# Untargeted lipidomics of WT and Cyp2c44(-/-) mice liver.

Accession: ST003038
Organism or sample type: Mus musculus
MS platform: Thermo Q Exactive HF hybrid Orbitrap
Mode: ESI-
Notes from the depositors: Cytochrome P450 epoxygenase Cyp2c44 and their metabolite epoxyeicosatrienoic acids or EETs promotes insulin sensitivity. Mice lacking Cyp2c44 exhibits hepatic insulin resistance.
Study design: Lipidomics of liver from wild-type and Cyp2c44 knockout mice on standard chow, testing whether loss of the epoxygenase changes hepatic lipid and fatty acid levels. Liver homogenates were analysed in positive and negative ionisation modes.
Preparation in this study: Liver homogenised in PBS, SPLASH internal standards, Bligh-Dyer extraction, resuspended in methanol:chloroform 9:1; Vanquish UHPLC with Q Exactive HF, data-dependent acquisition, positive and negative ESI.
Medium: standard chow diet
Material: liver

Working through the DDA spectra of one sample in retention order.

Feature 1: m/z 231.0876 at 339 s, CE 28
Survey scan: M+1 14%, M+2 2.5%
++++ [over 60%]: 231.0875 [C10H15O6- precursor]
++ [5 to 25%]: 143.0715 [C7H11O3- loss of C3H4O3],87.0089 [C3H3O3- loss of C7H12O3],213.0765 [C10H13O5- loss of H2O],59.0141 [C2H3O2- loss of C8H12O4],57.0348 [C3H5O- loss of C7H10O5],169.0873 [C9H13O3- loss of CH2O3],187.0978 [C9H15O4- loss of CO2],125.0612 [C7H9O2- loss of C3H6O4],73.0288 [C3H5O2- loss of C7H10O4]
+ [up to 5%]: 97.0660 [C6H9O- loss of C4H6O5],187.9421,175.9419,99.0455 [C5H7O2- loss of C5H8O4],71.0131 [C3H3O2- loss of C7H12O4],97.0295 [C5H5O2- loss of C5H10O4],127.0766 [C7H11O2- loss of C3H4O4],171.1038,125.0975 [C8H13O- loss of C2H2O5],157.9316,129.9373,142.9434
-> Ion formula C10H15O6-; adduct and structure open.

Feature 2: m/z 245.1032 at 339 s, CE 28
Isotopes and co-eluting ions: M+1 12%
++++ [over 60%]: 87.0089 [C3H3O3- loss of C8H14O3],245.1030 [C11H17O6- precursor]
+++ [25 to 60%]: 59.0141 [C2H3O2- loss of C9H14O4],185.0821 [C9H13O4- loss of C2H4O2]
++ [5 to 25%]: 183.1030 [C10H15O3- loss of CH2O3],201.1135 [C10H17O4- loss of CO2],143.0713 [C7H11O3- loss of C4H6O3],97.0660 [C6H9O- loss of C5H8O5],216.1985,187.0972 [C9H15O4- loss of C2H2O2],57.0346 [C3H5O- loss of C8H12O5],180.9888,99.0454 [C5H7O2- loss of C6H10O4],71.0129,73.0289 [C3H5O2- loss of C8H12O4],227.0926 [C11H15O5- loss of H2O]
+ [up to 5%]: 85.0296 [C4H5O2- loss of C7H12O4],160.9690,86.9123,113.0610 [C6H9O2- loss of C5H8O4],56.9322,104.9281
-> Ion formula C11H17O6-; adduct and structure open.

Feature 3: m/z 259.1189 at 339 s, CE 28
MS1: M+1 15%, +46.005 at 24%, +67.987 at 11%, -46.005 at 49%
++++ [over 60%]: 259.1180 [C12H19O6- precursor],87.0088 [C3H3O3- loss of C9H16O3]
+++ [25 to 60%]: 59.0141 [C2H3O2-]
++ [5 to 25%]: 57.0347 [C3H5O-],99.0454 [C5H7O2- loss of C7H12O4],73.0288 [C3H5O2- loss of C9H14O4],113.0608 [C6H9O2- loss of C6H10O4],215.0921 [C10H15O5- loss of C2H4O],143.0716 [C7H11O3- loss of C5H8O3],127.0400 [C6H7O3- loss of C6H12O3],95.0504 [C6H7O- loss of C6H12O5],199.0972 [C10H15O4- loss of C2H4O2]
+ [up to 5%]: 97.0659 [C6H9O- loss of C6H10O5],83.0496 [C5H7O- loss of C7H12O5]
-> Ion formula C12H19O6-; adduct and structure open.

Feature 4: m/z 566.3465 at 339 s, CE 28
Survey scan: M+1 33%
++++ [over 60%]: 281.2491 [C18H33O2-],506.3258 [C25H49NO7P- loss of C2H4O2]
++ [5 to 25%]: 224.0697 [C7H15NO5P-],282.2526,566.3446 [C27H53NO9P- precursor],507.3288
+ [up to 5%]: 78.9587,242.0807,168.0436,152.9959,61.9883,215.0571,59.0143,112.9862
-> Lipid: LPC 18:1 (C26H52NO7P, [M+HCOO]-). Double-bond position and branching are not determined.

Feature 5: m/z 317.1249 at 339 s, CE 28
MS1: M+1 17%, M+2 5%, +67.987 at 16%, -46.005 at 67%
++++ [over 60%]: 317.1232 [C14H21O8- precursor],87.0089 [C3H3O3-],271.1188 [C13H19O6- loss of CH2O2],59.0140 [C2H3O2-],99.0455 [C5H7O2-]
+++ [25 to 60%]: 57.0347 [C3H5O-],143.0712 [C7H11O3- loss of C7H10O5],112.9858
++ [5 to 25%]: 73.0287 [C3H5O2-],253.1081 [C13H17O5- loss of CH2O2 + H2O],125.0611 [C7H9O2- loss of C7H12O6],97.0661 [C6H9O-],202.8205,113.0610 [C6H9O2-],257.1400,71.0131 [C3H3O2-],131.0162,293.0648,95.0505 [C6H7O-]
-> Ion formula C14H21O8-; adduct and structure open.

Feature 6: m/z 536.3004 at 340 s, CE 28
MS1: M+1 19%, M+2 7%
++++ [over 60%]: 101.0247 [C4H5O3-]
+++ [25 to 60%]: 255.2325 [C16H31O2-]
++ [5 to 25%]: 536.2967 [C25H47NO9P- precursor],281.2492 [C18H33O2-],212.9933,452.2781 [C21H43NO7P- loss of C4H4O2],61.9882,196.0386 [C5H11NO5P-],300.9553,57.0346 [C3H5O-]
+ [up to 5%]: 78.9584 [O3P-],112.9862,163.0070,59.0140,140.0125,287.2926,433.0722,73.0286,149.1649,62.8940,68.0142,309.6823
-> Ion formula C25H47NO9P-; adduct and structure open. Class: Glycerophospholipids.

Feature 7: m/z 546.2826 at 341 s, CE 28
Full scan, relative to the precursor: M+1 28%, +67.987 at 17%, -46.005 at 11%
++++ [over 60%]: 281.2493 [C18H33O2-],349.2754 [C22H37O3- loss of C2H9NNaO6P]
+++ [25 to 60%]: 478.2952 [C23H45NO7P- loss of CHNaO2]
++ [5 to 25%]: 196.0388,212.8786,269.2484 [C17H33O2-],494.3254,61.9881,300.9677,112.9860 [C2H2NaO4-],282.2507,78.9587 [O3P-]
+ [up to 5%]: 349.2298,350.2785,212.8537,281.2144,214.0500,479.2977,57.0347,339.9557,160.1814,61.0088
-> Ion formula C24H46NNaO9P-; adduct and structure open. Class: Glycerophospholipids. This ion alone may not settle the call.

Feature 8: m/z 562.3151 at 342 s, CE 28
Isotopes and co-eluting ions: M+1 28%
++++ [over 60%]: 101.0247 [C4H5O3-]
+++ [25 to 60%]: 281.2491 [C18H33O2-],562.3146 [C27H49NO9P- precursor]
++ [5 to 25%]: 478.2938 [C23H45NO7P- loss of C4H4O2],61.9883,255.2336 [C16H31O2-],196.0382 [C5H11NO5P-],57.0349 [C3H5O-],78.9589 [O3P-]
+ [up to 5%]: 140.0120 [C2H7NO4P-],215.8892,282.2509,112.9867,102.0285,97.0663,92.0085,297.8260,87.0091,60.0173
-> Ion formula C27H49NO9P-; adduct and structure open. Class: Glycerophospholipids.

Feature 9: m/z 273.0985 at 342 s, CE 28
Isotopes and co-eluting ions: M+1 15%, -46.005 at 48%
++++ [over 60%]: 213.0770 [C10H13O5- loss of C2H4O2],273.0980 [C12H17O7- precursor],87.0089 [C3H3O3- loss of C9H14O4],59.0141 [C2H3O2-]
++ [5 to 25%]: 169.0877 [C9H13O3- loss of C3H4O4],57.0348 [C3H5O-],185.0820 [C9H13O4- loss of C3H4O3],97.0660 [C6H9O- loss of C6H8O6],99.0455 [C5H7O2- loss of C7H10O5],73.0290 [C3H5O2-],125.0613 [C7H9O2- loss of C5H8O5],113.0607 [C6H9O2- loss of C6H8O5],213.1502,231.0868 [C10H15O6- loss of C2H2O],125.0975 [C8H13O- loss of C4H4O6],143.0713 [C7H11O3- loss of C5H6O4],101.0246 [C4H5O3- loss of C8H12O4],115.0401 [C5H7O3- loss of C7H10O4],127.0404 [C6H7O3- loss of C6H10O4]
+ [up to 5%]: 211.1346,109.0663 [C7H9O- loss of C5H8O6],137.0611
-> Ion formula C12H17O7-; adduct and structure open.

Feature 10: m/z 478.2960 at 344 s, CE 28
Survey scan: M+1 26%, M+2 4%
++++ [over 60%]: 281.2492 [C18H33O2- loss of C5H12NO5P]
+++ [25 to 60%]: 478.2945 [C23H45NO7P- precursor]
++ [5 to 25%]: 196.0383 [C5H11NO5P-],282.2524
+ [up to 5%]: 78.9587 [O3P-],140.0122,214.0492,300.9636
-> Fragments are those of a lysophosphatidylethanolamine. Mass fits LPE 18:1, C23H46NO7P, as [M-H]-. Double-bond position and branching are not determined. Co-elutes with 7, which gives this ion as a fragment: possibly formed in the source.

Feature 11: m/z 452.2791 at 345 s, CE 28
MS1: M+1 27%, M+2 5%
++++ [over 60%]: 255.2333 [C16H31O2- loss of C5H12NO5P]
+++ [25 to 60%]: 452.2794 [C21H43NO7P- precursor]
++ [5 to 25%]: 196.0383 [C5H11NO5P-],256.2364
+ [up to 5%]: 78.9588,408.3570,140.0122,214.0496,395.3156,57.0349,407.3520,391.3601,87.0088,435.3482,61.9881
-> Level 3: LPE 16:0 | C21H44NO7P | [M-H]-.

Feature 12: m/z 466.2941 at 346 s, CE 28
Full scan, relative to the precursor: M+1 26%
++++ [over 60%]: 269.2489 [C17H33O2- loss of C5H12NO5P]
++ [5 to 25%]: 78.9587 [O3P-],196.0382 [C5H11NO5P-],270.2522
+ [up to 5%]: 168.0430,377.2475,164.8365,449.3650,405.3754,214.0484,61.9882,140.0119,422.3734,269.2751,409.3339,87.0089
-> Fragments are those of a lysophosphatidylethanolamine. Mass fits LPE 17:0, C22H46NO7P, as [M-H]-. The spectrum gives chain length, not branching or attachment site.

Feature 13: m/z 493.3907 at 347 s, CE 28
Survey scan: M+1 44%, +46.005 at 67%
++++ [over 60%]: 493.3918 [C30H53O5- precursor]
+++ [25 to 60%]: 449.4016 [C29H53O3- loss of CO2]
++ [5 to 25%]: 269.2488 [C17H33O2-],475.3784 [C30H51O4- loss of H2O],73.0289 [C3H5O2-]
+ [up to 5%]: 450.4061,57.0350 [C3H5O-],212.8899,61.9881,431.3910 [C29H51O2- loss of CH2O3],97.0660 [C6H9O-],87.0087 [C3H3O3-],59.0141 [C2H3O2-],405.4105 [C28H53O- loss of C2O4],300.9569,224.0698,99.0454 [C5H7O2-],113.0614 [C6H9O2-],381.3386 [C24H45O3- loss of C6H8O2],407.3553 [C26H47O3- loss of C4H6O2],367.3217 [C23H43O3- loss of C7H10O2],78.9587
-> Ion formula C30H53O5-; adduct and structure open.

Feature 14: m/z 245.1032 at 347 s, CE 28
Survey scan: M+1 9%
++++ [over 60%]: 87.0089 [C3H3O3- loss of C8H14O3],245.1031 [C11H17O6- precursor]
+++ [25 to 60%]: 185.0822 [C9H13O4- loss of C2H4O2],59.0141 [C2H3O2- loss of C9H14O4]
++ [5 to 25%]: 183.1029 [C10H15O3- loss of CH2O3],201.1131 [C10H17O4- loss of CO2],143.0714 [C7H11O3- loss of C4H6O3],97.0662 [C6H9O- loss of C5H8O5],57.0349 [C3H5O- loss of C8H12O5],99.0455 [C5H7O2- loss of C6H10O4],212.8981
+ [up to 5%]: 227.0929,73.0288,187.0983,201.0780,125.0609,139.0772,180.9896,167.0710,113.0608,71.0131,157.0870
-> Ion formula C11H17O6-; adduct and structure open.

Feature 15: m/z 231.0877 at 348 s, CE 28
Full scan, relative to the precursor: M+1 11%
++++ [over 60%]: 231.0876 [C10H15O6- precursor]
+++ [25 to 60%]: 143.0716 [C7H11O3- loss of C3H4O3]
++ [5 to 25%]: 87.0089 [C3H3O3- loss of C7H12O3],213.0771 [C10H13O5- loss of H2O],187.9417,59.0141 [C2H3O2- loss of C8H12O4],169.0872 [C9H13O3- loss of CH2O3],187.0981 [C9H15O4- loss of CO2],175.9422,57.0348 [C3H5O- loss of C7H10O5],125.0612 [C7H9O2- loss of C3H6O4],157.9311,127.0772 [C7H11O2- loss of C3H4O4],97.0663 [C6H9O- loss of C4H6O5]
+ [up to 5%]: 125.0970 [C8H13O- loss of C2H2O5],171.1030,186.9337,71.0131 [C3H3O2- loss of C7H12O4],99.9260,73.0288 [C3H5O2- loss of C7H10O4],129.9366,97.0297 [C5H5O2- loss of C5H10O4]
-> Ion formula C10H15O6-; adduct and structure open.

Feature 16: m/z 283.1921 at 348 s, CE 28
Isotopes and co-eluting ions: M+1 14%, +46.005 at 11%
++++ [over 60%]: 283.1921 [C16H27O4- precursor]
+++ [25 to 60%]: 239.2018 [C15H27O2- loss of CO2]
++ [5 to 25%]: 265.1814 [C16H25O3- loss of H2O],83.0500 [C5H7O-],239.1667
+ [up to 5%]: 57.0348 [C3H5O-],99.0453 [C5H7O2- loss of C11H20O2],59.0143 [C2H3O2-],98.0014,239.1285 [C13H19O4- loss of C3H8],221.1910 [C15H25O- loss of CH2O3],81.0342 [C5H5O-],87.0089 [C3H3O3- loss of C13H24O],127.0404 [C6H7O3- loss of C10H20O],240.2047,221.1550 [C14H21O2- loss of C2H6O2],195.1397 [C12H19O2- loss of C4H8O2],73.0290,97.0304,123.0817,97.0661,95.0500
-> Ion C16H27O4-, likely [M-H]- of C16H28O4; structure open.

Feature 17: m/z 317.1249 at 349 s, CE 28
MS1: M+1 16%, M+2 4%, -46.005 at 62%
++++ [over 60%]: 317.1237 [C14H21O8- precursor],87.0088 [C3H3O3-]
+++ [25 to 60%]: 59.0140 [C2H3O2-],271.1201 [C13H19O6- loss of CH2O2],99.0455 [C5H7O2-],57.0347 [C3H5O-],113.0610 [C6H9O2-]
++ [5 to 25%]: 97.0660 [C6H9O-],300.9790,143.0710 [C7H11O3- loss of C7H10O5],271.2271,97.0298 [C5H5O2-],87.0452 [C4H7O2-],273.1360,216.7708,240.9618,172.8475,73.0287 [C3H5O2-],125.0611 [C7H9O2- loss of C7H12O6],95.0503 [C6H7O-],83.9726
-> Ion formula C14H21O8-; adduct and structure open.

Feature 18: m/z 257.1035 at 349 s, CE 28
++++ [over 60%]: 257.1032 [C12H17O6- precursor],87.0089 [C3H3O3- loss of C9H14O3]
+++ [25 to 60%]: 153.0922 [C9H13O2- loss of C3H4O4],59.0141 [C2H3O2- loss of C10H14O4],213.1143 [C11H17O4- loss of CO2]
++ [5 to 25%]: 57.0348 [C3H5O-],197.0824 [C10H13O4- loss of C2H4O2],213.0772 [C10H13O5- loss of C2H4O],239.0924 [C12H15O5- loss of H2O],213.1499,155.0716 [C8H11O3- loss of C4H6O3],195.1753,137.0614 [C8H9O2- loss of C4H8O4],83.0500 [C5H7O- loss of C7H10O5],97.0660 [C6H9O- loss of C6H8O5],73.0288 [C3H5O2- loss of C9H12O4],195.1030 [C11H15O3- loss of CH2O3],139.0757 [C8H11O2- loss of C4H6O4],99.0454 [C5H7O2- loss of C7H10O4],195.1390,111.0454 [C6H7O2- loss of C6H10O4],215.0931 [C10H15O5- loss of C2H2O]
-> Ion formula C12H17O6-; adduct and structure open.

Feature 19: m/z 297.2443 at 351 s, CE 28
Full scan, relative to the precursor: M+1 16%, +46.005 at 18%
++++ [over 60%]: 297.2441 [C18H33O3- precursor]
++ [5 to 25%]: 83.0501 [C5H7O-],253.2540 [C17H33O- loss of CO2],279.2326 [C18H31O2- loss of H2O]
+ [up to 5%]: 59.0141 [C2H3O2-],87.0088 [C3H3O3-],99.0816 [C6H11O- loss of C12H22O2],253.2182 [C16H29O2- loss of C2H4O],57.0348 [C3H5O-],253.1843,253.1458,77.9651,213.1847,107.9469,103.9711,86.9600,52.0123
-> Ion formula C18H33O3-; adduct and structure open. Class: Fatty Acyls.

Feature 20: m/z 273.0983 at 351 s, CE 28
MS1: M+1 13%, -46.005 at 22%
++++ [over 60%]: 87.0089 [C3H3O3- loss of C9H14O4],273.0979 [C12H17O7- precursor],213.0772 [C10H13O5- loss of C2H4O2]
+++ [25 to 60%]: 59.0141 [C2H3O2-]
++ [5 to 25%]: 185.0822 [C9H13O4- loss of C3H4O3],169.0871 [C9H13O3- loss of C3H4O4],97.0661 [C6H9O- loss of C6H8O6],57.0348 [C3H5O-],213.1597,125.0975 [C8H13O- loss of C4H4O6],99.0454 [C5H7O2- loss of C7H10O5],125.0611 [C7H9O2- loss of C5H8O5],127.0402 [C6H7O3- loss of C6H10O4],73.0287 [C3H5O2-]
+ [up to 5%]: 231.0872 [C10H15O6- loss of C2H2O],167.0720,113.0610,101.0248,255.1247,95.0504,143.0709,71.0132
-> Ion formula C12H17O7-; adduct and structure open.

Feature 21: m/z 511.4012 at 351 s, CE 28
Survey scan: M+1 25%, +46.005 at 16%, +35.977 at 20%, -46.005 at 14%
++++ [over 60%]: 511.4023 [C30H55O6- precursor],283.2648 [C18H35O2-]
+++ [25 to 60%]: 99.0455 [C5H7O2-]
++ [5 to 25%]: 57.0348 [C3H5O-],59.0141 [C2H3O2-],353.3078 [C22H41O3- loss of C8H14O3],339.2907 [C21H39O3- loss of C9H16O3],493.3926,73.0289 [C3H5O2-],87.0089 [C3H3O3-],61.9882,381.3377 [C24H45O3- loss of C6H10O3],284.2681,300.9680,451.3804 [C28H51O4- loss of C2H4O2],113.0613 [C6H9O2-],453.3513
+ [up to 5%]: 397.3322 [C24H45O4- loss of C6H10O2],152.9967,395.3196,97.0666 [C6H9O-],129.0565 [C6H9O3-]
-> Ion formula C30H55O6-; adduct and structure open.

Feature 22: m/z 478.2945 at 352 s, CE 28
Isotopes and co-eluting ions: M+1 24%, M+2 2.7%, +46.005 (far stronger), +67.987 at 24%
++++ [over 60%]: 281.2492 [C18H33O2- loss of C5H12NO5P]
+++ [25 to 60%]: 478.2944 [C23H45NO7P- precursor]
++ [5 to 25%]: 196.0384 [C5H11NO5P-],282.2525,61.9882
+ [up to 5%]: 78.9587 [O3P-],140.0122,214.2540,214.0490,152.9962,435.3882
-> LPE 18:1, C23H46NO7P, [M-H]-; lysophosphatidylethanolamine by its class-specific fragments. Double-bond position and branching are not determined.

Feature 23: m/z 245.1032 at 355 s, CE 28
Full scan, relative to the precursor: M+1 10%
++++ [over 60%]: 87.0089 [C3H3O3- loss of C8H14O3],245.1032 [C11H17O6- precursor]
+++ [25 to 60%]: 185.0821 [C9H13O4- loss of C2H4O2],59.0141 [C2H3O2- loss of C9H14O4]
++ [5 to 25%]: 183.1029 [C10H15O3- loss of CH2O3],201.1136 [C10H17O4- loss of CO2],143.0716 [C7H11O3- loss of C4H6O3],97.0662 [C6H9O- loss of C5H8O5],99.0455 [C5H7O2- loss of C6H10O4],57.0349 [C3H5O- loss of C8H12O5]
+ [up to 5%]: 227.0923,213.8517,113.0611,73.0288,201.0768,125.0611,139.0768,141.0562,85.0294,89.0243,157.0872,180.9899
-> Ion formula C11H17O6-; adduct and structure open.

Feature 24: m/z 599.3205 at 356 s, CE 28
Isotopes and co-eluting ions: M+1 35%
++++ [over 60%]: 599.3208 [C27H52O12P- precursor],283.2646 [C18H35O2-]
+++ [25 to 60%]: 152.9961 [C3H6O5P-],241.0122 [C6H10O8P-]
++ [5 to 25%]: 315.0497 [C9H16O10P-],78.9587 [O3P-],61.9883
+ [up to 5%]: 419.2555,284.2677,59.0140 [C2H3O2-],96.9697,540.3687,57.0347,297.2442,87.0089,99.0452,97.0658,73.0288,553.4468,259.0223,582.1729,339.2853
-> lysophosphatidylinositol; LPI 18:0; C27H53O12P; [M-H]-. Branching and the place of the chain on the backbone are not determined.

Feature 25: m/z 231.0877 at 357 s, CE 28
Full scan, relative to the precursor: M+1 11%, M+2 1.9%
++++ [over 60%]: 231.0876 [C10H15O6- precursor]
+++ [25 to 60%]: 143.0717 [C7H11O3- loss of C3H4O3]
++ [5 to 25%]: 87.0089 [C3H3O3- loss of C7H12O3],213.0770 [C10H13O5- loss of H2O],59.0141 [C2H3O2- loss of C8H12O4],187.9422,187.0973 [C9H15O4- loss of CO2],169.0868 [C9H13O3- loss of CH2O3],175.9417,57.0348 [C3H5O- loss of C7H10O5],125.0612 [C7H9O2- loss of C3H6O4],186.9339,157.9312,127.0768 [C7H11O2- loss of C3H4O4]
+ [up to 5%]: 99.0454 [C5H7O2- loss of C5H8O4],99.9260,71.0130 [C3H3O2- loss of C7H12O4],73.0289 [C3H5O2- loss of C7H10O4],97.0661 [C6H9O- loss of C4H6O5],97.0295 [C5H5O2- loss of C5H10O4],171.1031,100.9337
-> Ion formula C10H15O6-; adduct and structure open.
